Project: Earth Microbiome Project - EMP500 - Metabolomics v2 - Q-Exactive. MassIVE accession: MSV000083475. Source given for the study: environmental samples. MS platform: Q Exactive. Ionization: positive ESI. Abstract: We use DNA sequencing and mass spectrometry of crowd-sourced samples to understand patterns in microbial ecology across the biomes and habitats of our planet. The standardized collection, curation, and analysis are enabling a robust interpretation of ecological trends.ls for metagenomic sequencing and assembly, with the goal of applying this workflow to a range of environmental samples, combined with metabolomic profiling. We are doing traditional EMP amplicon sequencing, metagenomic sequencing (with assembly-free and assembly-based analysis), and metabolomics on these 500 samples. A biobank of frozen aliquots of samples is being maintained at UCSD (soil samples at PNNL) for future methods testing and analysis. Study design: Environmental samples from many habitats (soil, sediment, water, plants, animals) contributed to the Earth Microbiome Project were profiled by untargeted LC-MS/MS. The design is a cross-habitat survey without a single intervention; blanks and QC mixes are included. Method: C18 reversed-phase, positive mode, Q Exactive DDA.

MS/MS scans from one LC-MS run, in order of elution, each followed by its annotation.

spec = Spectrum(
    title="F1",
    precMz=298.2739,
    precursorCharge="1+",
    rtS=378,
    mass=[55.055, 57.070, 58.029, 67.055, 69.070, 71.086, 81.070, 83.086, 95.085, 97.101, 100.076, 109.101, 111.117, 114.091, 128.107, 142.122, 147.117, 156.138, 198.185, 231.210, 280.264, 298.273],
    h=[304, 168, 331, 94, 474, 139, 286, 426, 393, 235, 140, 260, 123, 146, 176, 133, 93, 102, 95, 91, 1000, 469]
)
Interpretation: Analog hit: FA 18:2 | [M+H]+ | delta +17.0265 | +H3N. Ion formula C18H36NO2+. The formula is firmer than the structure.
Assigned peaks: 57.070 C4H9+; 67.055 C5H7+; 69.070 C5H9+; 71.086 C5H11+; 81.070 C6H9+; 83.086 C6H11+; 95.085 C7H11+; 97.101 C7H13+; 109.101 C8H13+ (C10H23NO2 lost); 111.117 C8H15+ (C10H21NO2 lost); 114.091 C6H12NO+ (C12H24O lost); 128.107 C7H14NO+ (C11H22O lost); 142.122 C8H16NO+ (C10H20O lost); 147.117 C11H15+ (C7H21NO2 lost); 156.138 C9H18NO+ (C9H18O lost); 280.264 C18H34NO+ (H2O lost); 298.273 C18H36NO2+ precursor

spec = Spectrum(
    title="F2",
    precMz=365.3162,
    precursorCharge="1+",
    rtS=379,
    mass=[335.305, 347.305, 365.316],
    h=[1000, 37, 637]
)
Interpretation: Ion formula C22H41N2O2+; adduct and structure open. Confidence 0.96.
Assigned peaks: 335.305 C21H39N2O+ (CH2O lost); 365.316 C22H41N2O2+ precursor

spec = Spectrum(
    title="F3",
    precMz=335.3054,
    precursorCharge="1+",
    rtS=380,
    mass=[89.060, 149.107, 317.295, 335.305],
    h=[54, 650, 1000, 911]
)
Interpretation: Ion formula C21H39N2O+; adduct and structure open. Confidence 0.99.
Assigned peaks: 149.107 C9H13N2+ (C12H26O lost); 317.295 C21H37N2+ (H2O lost); 335.305 C21H39N2O+ precursor

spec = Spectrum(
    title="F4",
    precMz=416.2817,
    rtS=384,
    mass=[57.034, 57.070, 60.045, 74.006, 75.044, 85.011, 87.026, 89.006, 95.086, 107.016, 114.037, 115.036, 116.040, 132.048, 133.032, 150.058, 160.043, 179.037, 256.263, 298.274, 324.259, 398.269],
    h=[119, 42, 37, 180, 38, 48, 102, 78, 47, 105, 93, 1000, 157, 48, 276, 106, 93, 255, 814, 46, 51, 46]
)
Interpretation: No annotation.

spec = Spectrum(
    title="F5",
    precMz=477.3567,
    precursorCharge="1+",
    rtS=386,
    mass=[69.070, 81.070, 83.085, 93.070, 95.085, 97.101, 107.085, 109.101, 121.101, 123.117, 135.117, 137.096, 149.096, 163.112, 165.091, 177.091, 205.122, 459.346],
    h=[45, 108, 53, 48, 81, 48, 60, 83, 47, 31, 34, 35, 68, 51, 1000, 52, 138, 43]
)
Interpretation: Ion formula C29H49O5+; adduct and structure open. Class: Prenol lipids. Confidence 1.00.
Assigned peaks: 69.070 C5H9+; 81.070 C6H9+; 83.085 C6H11+; 93.070 C7H9+; 95.085 C7H11+; 97.101 C7H13+; 107.085 C8H11+; 109.101 C8H13+; 149.096 C10H13O+; 163.112 C11H15O+; 165.091 C10H13O2+; 177.091 C11H13O2+; 205.122 C13H17O2+; 459.346 C29H47O4+ (H2O lost)

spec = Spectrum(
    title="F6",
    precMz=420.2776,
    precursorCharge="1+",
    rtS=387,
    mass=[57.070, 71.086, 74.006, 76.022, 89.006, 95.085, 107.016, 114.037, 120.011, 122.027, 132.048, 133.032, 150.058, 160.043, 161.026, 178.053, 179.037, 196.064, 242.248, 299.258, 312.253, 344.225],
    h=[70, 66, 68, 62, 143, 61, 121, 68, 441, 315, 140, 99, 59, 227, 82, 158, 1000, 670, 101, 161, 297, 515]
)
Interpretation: Likely formula C21H41NO5S ([M+H]+, ion C21H42NO5S+). Confidence 0.93.
Possible structures for C21H41NO5S [M+H]+ (probability): CCCCCCCCCCCCCCC(=O)NC(CSCC(O)CO)C(=O)O (in silico), p=23%; none of these, p=77%
Assigned peaks: 57.070 C4H9+; 71.086 C5H11+; 74.006 C2H4NS+; 76.022 C2H6NS+; 89.006 C3H5OS+; 95.085 C7H11+; 107.016 C3H7O2S+; 114.037 C5H8NS+; 120.011 C3H6NO2S+; 122.027 C3H8NO2S+; 132.048 C5H10NOS+; 133.032 C5H9O2S+; 150.058 C5H12NO2S+; 160.043 C6H10NO2S+; 161.026 C6H9O3S+; 178.053 C6H12NO3S+; 179.037 C6H11O4S+; 196.064 C6H14NO4S+; 242.248 C15H32NO+ (C6H10O4S lost); 299.258 C18H35O3+ (C3H7NO2S lost); 312.253 C18H34NO3+ (C3H8O2S lost); 344.225 C18H34NO3S+ (C3H8O2 lost)

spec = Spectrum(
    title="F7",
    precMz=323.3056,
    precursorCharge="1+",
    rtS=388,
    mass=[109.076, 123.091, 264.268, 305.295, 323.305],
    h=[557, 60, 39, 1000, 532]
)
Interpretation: Ion formula C20H39N2O+; adduct and structure open. Confidence 0.99.
Assigned peaks: 109.076 C6H9N2+; 123.091 C7H11N2+; 305.295 C20H37N2+ (H2O lost); 323.305 C20H39N2O+ precursor

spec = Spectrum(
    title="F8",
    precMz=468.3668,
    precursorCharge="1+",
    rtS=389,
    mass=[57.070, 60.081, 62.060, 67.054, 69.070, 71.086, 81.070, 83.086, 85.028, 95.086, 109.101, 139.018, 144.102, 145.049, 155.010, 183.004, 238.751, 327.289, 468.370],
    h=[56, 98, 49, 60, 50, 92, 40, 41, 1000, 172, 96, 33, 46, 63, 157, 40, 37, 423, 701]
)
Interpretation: Fragments are those of a acylcarnitine. Mass fits CAR 20:2;O, C27H49NO5, as [M+H]+. Only the carbons, unsaturation and extra oxygens of the chain are known.
Assigned peaks: 57.070 C4H9+; 60.081 C3H10N+; 62.060 C2H8NO+; 67.054 C5H7+; 69.070 C5H9+; 71.086 C5H11+; 81.070 C6H9+; 83.086 C6H11+; 85.028 C4H5O2+; 95.086 C7H11+; 109.101 C8H13+; 144.102 C7H14NO2+; 145.049 C6H9O4+; 327.289 C20H39O3+ (C7H11NO2 lost); 468.370 C27H50NO5+ precursor

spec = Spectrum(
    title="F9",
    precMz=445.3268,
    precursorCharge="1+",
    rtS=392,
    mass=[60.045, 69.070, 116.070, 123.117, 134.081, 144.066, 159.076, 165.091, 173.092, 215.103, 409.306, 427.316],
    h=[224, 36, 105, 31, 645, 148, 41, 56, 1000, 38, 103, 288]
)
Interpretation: Likely formula C23H44N2O6 ([M+H]+, ion C23H45N2O6+). Confidence 0.99.
Assigned peaks: 60.045 C2H6NO+; 116.070 C5H10NO2+; 134.081 C5H12NO3+; 144.066 C6H10NO3+; 159.076 C6H11N2O3+; 165.091 C10H13O2+; 173.092 C7H13N2O3+; 409.306 C23H41N2O4+ (2 H2O lost); 427.316 C23H43N2O5+ (H2O lost)

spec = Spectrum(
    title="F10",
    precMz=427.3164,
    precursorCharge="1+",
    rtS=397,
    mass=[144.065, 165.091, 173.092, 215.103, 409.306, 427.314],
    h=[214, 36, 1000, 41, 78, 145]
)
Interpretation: Tentative composition C23H43N2O5+. Class: Carboxylic acids and derivatives. Confidence 0.79.
Assigned peaks: 144.065 C6H10NO3+; 173.092 C7H13N2O3+; 215.103 C9H15N2O4+; 409.306 C23H41N2O4+ (H2O lost); 427.314 C23H43N2O5+ precursor

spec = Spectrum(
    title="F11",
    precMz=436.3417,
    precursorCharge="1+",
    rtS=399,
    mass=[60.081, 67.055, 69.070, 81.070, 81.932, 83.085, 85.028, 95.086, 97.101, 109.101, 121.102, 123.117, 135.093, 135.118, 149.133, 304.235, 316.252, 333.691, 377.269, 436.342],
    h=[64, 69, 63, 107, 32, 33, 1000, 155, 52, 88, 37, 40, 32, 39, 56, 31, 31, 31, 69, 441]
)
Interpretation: acylcarnitine; CAR 19:3; C26H45NO4; [M+H]+. The chain is known only by its carbons and double bonds.
Assigned peaks: 60.081 C3H10N+; 67.055 C5H7+; 69.070 C5H9+; 81.070 C6H9+; 85.028 C4H5O2+; 95.086 C7H11+; 97.101 C7H13+; 109.101 C8H13+; 123.117 C9H15+; 149.133 C11H17+; 377.269 C23H37O4+ (C3H9N lost); 436.342 C26H46NO4+ precursor

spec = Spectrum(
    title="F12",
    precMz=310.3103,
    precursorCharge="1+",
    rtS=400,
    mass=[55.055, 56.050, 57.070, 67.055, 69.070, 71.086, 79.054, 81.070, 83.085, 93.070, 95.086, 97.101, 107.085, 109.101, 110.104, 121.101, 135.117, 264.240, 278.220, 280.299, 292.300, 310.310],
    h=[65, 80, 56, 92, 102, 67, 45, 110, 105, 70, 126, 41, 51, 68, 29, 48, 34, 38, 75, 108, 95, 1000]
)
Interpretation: Ion formula C20H40NO+; adduct and structure open. Confidence 1.00.
Assigned peaks: 55.055 C4H7+; 56.050 C3H6N+; 57.070 C4H9+; 67.055 C5H7+; 69.070 C5H9+; 71.086 C5H11+; 79.054 C6H7+; 81.070 C6H9+; 83.085 C6H11+; 93.070 C7H9+; 95.086 C7H11+; 97.101 C7H13+; 107.085 C8H11+; 109.101 C8H13+; 280.299 C19H38N+ (CH2O lost); 292.300 C20H38N+ (H2O lost); 310.310 C20H40NO+ precursor

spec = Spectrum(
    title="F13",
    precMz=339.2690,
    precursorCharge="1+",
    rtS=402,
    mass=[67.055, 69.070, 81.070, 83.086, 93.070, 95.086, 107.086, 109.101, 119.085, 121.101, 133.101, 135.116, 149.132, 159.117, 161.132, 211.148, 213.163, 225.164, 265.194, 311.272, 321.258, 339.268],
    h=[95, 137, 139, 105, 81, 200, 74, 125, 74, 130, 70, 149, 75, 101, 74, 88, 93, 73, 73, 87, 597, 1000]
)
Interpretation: Tentative composition C24H35O+. Confidence 0.73.
Assigned peaks: 67.055 C5H7+; 69.070 C5H9+; 81.070 C6H9+; 83.086 C6H11+; 93.070 C7H9+; 95.086 C7H11+; 107.086 C8H11+; 109.101 C8H13+; 119.085 C9H11+; 133.101 C10H13+; 149.132 C11H17+ (C13H18O lost); 159.117 C12H15+ (C12H20O lost); 161.132 C12H17+ (C12H18O lost); 211.148 C16H19+ (C8H16O lost); 213.163 C16H21+ (C8H14O lost); 225.164 C17H21+ (C7H14O lost); 265.194 C20H25+ (C4H10O lost); 311.272 C23H35+ (CO lost); 321.258 C24H33+ (H2O lost); 339.268 C24H35O+ precursor

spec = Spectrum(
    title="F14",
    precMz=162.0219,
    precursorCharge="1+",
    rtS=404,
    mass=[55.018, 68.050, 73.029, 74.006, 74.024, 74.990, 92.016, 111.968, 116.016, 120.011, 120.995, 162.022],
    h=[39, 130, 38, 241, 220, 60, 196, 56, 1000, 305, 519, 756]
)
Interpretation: Ion formula C5H8NO3S+; adduct and structure open. Confidence 1.00.
Assigned peaks: 68.050 C4H6N+ (CH2O3S lost); 74.006 C2H4NS+ (C3H4O3 lost); 74.024 C2H4NO2+ (C3H4OS lost); 74.990 C2H3OS+ (C3H5NO2 lost); 92.016 C2H6NOS+ (C3H2O2 lost); 116.016 C4H6NOS+ (CH2O2 lost); 120.011 C3H6NO2S+ (C2H2O lost); 120.995 C3H5O3S+ (C2H3N lost); 162.022 C5H8NO3S+ precursor

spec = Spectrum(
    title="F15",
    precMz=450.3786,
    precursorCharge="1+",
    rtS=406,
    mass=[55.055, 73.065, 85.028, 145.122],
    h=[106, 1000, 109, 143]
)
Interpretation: Likely formula C24H48O6 ([M+NH4]+, ion C24H52NO6+). Confidence 0.82.
Possible structures for C24H48O6 [M+NH4]+ (probability): 1,6,11,16,21,26-hexaoxacyclotriacontane, C1CCOCCCCOCCCCOCCCCOCCCCOCCCCOC1, p=48%; none of these, p=52%
Assigned peaks: 55.055 C4H7+; 73.065 C4H9O+; 85.028 C4H5O2+; 145.122 C8H17O2+

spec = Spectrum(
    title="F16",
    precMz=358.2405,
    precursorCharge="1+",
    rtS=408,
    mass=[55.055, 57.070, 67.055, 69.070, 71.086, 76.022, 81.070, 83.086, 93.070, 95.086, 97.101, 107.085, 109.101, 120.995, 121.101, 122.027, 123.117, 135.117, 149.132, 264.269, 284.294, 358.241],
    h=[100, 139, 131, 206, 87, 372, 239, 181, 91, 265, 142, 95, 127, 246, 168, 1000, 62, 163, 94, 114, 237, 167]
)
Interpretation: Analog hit: 3-hydroxylauroyl cysteine | CCCCCCCCCC(O)CC(=O)NC(CS)C(=O)O | [M+H-H2O]+ | delta +56.0626 | +C4H8. That gives C19H36NO3S+. Most simply C4H8 more (longer chain), position undetermined. The link is tentative.
Assigned peaks: 55.055 C4H7+; 57.070 C4H9+; 67.055 C5H7+; 69.070 C5H9+; 71.086 C5H11+; 76.022 C2H6NS+; 81.070 C6H9+; 83.086 C6H11+; 93.070 C7H9+; 95.086 C7H11+; 97.101 C7H13+; 107.085 C8H11+; 109.101 C8H13+; 122.027 C3H8NO2S+; 123.117 C9H15+; 149.132 C11H17+; 358.241 C19H36NO3S+ precursor

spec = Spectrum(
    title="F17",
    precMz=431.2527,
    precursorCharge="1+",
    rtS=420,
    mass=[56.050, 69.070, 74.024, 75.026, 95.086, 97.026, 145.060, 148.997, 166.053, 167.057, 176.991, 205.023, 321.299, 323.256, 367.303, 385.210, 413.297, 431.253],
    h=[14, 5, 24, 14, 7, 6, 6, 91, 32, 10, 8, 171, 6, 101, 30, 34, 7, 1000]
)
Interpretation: Likely formula C20H41O6P ([M+Na]+, ion C20H41NaO6P+). Confidence 0.99.
Assigned peaks: 148.997 C2H7NaO4P+; 176.991 C3H7NaO5P+; 205.023 C5H11NaO5P+; 323.256 C18H36NaO3+ (C2H5O3P lost); 431.253 C20H41NaO6P+ precursor

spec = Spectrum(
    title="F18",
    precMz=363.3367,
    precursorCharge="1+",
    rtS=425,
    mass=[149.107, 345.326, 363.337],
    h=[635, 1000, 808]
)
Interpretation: Likely formula C23H42N2O ([M+H]+, ion C23H43N2O+). Confidence 0.95.
Assigned peaks: 149.107 C9H13N2+; 345.326 C23H41N2+ (H2O lost); 363.337 C23H43N2O+ precursor

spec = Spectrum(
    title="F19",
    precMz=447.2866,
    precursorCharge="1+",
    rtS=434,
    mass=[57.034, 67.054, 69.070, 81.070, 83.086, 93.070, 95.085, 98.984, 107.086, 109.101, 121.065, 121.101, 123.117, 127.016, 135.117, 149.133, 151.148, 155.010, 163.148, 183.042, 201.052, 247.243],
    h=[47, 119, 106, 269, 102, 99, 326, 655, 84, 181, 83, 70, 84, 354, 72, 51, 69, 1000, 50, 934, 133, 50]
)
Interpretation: Ion formula C28H40NaO3+; adduct and structure open. Another ion of the same compound would help confirm this. Confidence 0.90.
Assigned peaks: 57.034 C3H5O+; 67.054 C5H7+; 69.070 C5H9+; 81.070 C6H9+; 83.086 C6H11+; 93.070 C7H9+; 95.085 C7H11+; 107.086 C8H11+; 109.101 C8H13+; 121.065 C8H9O+; 123.117 C9H15+; 127.016 C7H4NaO+; 149.133 C11H17+; 151.148 C11H19+; 163.148 C12H19+; 183.042 C10H8NaO2+; 201.052 C10H10NaO3+; 247.243 C18H31+

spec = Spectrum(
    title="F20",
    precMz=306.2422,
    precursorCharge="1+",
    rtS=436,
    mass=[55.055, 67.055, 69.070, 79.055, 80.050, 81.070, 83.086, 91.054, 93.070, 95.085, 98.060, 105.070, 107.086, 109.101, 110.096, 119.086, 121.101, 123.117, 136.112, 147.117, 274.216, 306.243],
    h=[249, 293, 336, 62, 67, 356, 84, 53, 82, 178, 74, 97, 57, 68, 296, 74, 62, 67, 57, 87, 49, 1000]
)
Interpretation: Level 3: related to FA 18:4, with +CH3N (+29.0265 Da). Likely C19H31NO2, observed as [M+H]+. The link is tentative.
Assigned peaks: 55.055 C4H7+; 67.055 C5H7+; 69.070 C5H9+; 79.055 C6H7+; 80.050 C5H6N+; 81.070 C6H9+; 83.086 C6H11+; 91.054 C7H7+; 93.070 C7H9+; 95.085 C7H11+; 105.070 C8H9+; 107.086 C8H11+ (C11H21NO2 lost); 109.101 C8H13+ (C11H19NO2 lost); 110.096 C7H12N+ (C12H20O2 lost); 119.086 C9H11+ (C10H21NO2 lost); 123.117 C9H15+ (C10H17NO2 lost); 136.112 C9H14N+ (C10H18O2 lost); 147.117 C11H15+ (C8H17NO2 lost); 306.243 C19H32NO2+ precursor
